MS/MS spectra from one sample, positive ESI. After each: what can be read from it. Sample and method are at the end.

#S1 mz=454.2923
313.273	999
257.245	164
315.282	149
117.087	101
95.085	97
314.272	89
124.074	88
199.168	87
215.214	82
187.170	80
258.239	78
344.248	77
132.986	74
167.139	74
Fragments are those of a lysophosphatidylethanolamine. Mass fits LPE 16:0, C21H44NO7P, as [M+H]+. Observed at 396 s.
Peaks: 95.085 C7H11+; 199.168 C12H23O2+; 257.245 C16H33O2+ loss of C5H12NO5P; 313.273 C19H37O3+ loss of C2H8NO4P

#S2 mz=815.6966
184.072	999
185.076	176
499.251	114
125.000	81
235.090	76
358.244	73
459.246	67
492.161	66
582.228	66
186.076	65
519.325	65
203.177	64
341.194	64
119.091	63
Level 3: SM 42:1;O2 | C47H95N2O6P | [M+H]+. Observed at 408 s.
Peaks: 125.000 C2H6O4P+; 203.177 C15H23+

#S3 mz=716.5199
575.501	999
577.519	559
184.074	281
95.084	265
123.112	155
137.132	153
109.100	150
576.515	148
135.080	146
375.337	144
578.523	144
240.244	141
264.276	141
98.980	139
Ion formula C39H75NO8P+; adduct and structure open. Likely class: Glycerophospholipids. Observed at 418 s.
Peaks: 109.100 C8H13+; 135.080 C9H11O+; 137.132 C10H17+; 575.501 C37H67O4+ loss of C2H8NO4P; 577.519 C37H69O4+ loss of C2H6NO4P

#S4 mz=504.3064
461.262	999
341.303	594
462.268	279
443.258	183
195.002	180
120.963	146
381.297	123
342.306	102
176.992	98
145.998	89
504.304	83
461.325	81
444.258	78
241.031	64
C23H48NO7P, [M+Na]+: LPE 18:0 or an isomer (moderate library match). Observed at 440 s.
Peaks: 145.998 C2H6NNaO3P+; 176.992 C3H7NaO5P+; 195.002 C3H9NaO6P+; 341.303 C21H41O3+ loss of C2H7NNaO4P; 381.297 C21H42NaO4+ loss of C2H6NO3P; 461.262 C21H43NaO7P+ loss of C2H5N; 504.304 C23H48NNaO7P+ precursor

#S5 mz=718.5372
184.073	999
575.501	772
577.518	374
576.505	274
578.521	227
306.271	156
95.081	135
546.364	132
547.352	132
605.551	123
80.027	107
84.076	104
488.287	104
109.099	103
Ion formula C39H77NO8P+; adduct and structure open. Likely class: Glycerophospholipids. Observed at 444 s.
Peaks: 109.099 C8H13+; 575.501 C37H67O4+ loss of C2H10NO4P; 577.518 C37H69O4+ loss of C2H8NO4P; 578.521 C33H73NO4P+ loss of C6H4O4

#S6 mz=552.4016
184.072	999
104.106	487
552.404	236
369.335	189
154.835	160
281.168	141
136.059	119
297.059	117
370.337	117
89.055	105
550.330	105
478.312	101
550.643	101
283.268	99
Level 3: LPC 20:0 | C28H58NO7P | [M+H]+. Observed at 490 s.
Peaks: 104.106 C5H14NO+; 136.059 C4H10NO4+; 369.335 C23H45O3+ loss of C5H14NO4P; 552.404 C28H59NO7P+ precursor

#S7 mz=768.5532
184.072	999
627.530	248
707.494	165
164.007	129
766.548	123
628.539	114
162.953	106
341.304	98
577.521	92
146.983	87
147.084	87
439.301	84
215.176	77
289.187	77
Ion formula C43H79NO8P+; adduct and structure open. Likely class: Glycerophospholipids. Observed at 494 s.
Peaks: 146.983 C4H4O4P+; 341.304 C21H41O3+; 627.530 C41H71O4+ loss of C2H8NO4P; 628.539 C37H75NO4P+ loss of C6H4O4; 707.494 C41H72O7P+ loss of C2H7NO

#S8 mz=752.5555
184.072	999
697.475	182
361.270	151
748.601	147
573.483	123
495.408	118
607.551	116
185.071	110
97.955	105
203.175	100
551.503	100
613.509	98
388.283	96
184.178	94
Best ion formula, uncertain: C43H79NO7P+. Observed at 500 s.
Peaks: 361.270 C23H37O3+; 388.283 C24H38NO3+; 551.503 C35H67O4+; 573.483 C37H65O4+ loss of C6H14NO3P

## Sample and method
Study organism: Homo sapiens
Mass spectrometer: maXis
Preparation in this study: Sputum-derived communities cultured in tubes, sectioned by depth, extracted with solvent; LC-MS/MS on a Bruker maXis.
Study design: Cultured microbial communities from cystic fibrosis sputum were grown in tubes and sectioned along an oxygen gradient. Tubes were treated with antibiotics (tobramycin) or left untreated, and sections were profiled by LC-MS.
This injection: material: sputum culture section
Dataset: 3D WinCF Tubes
Repository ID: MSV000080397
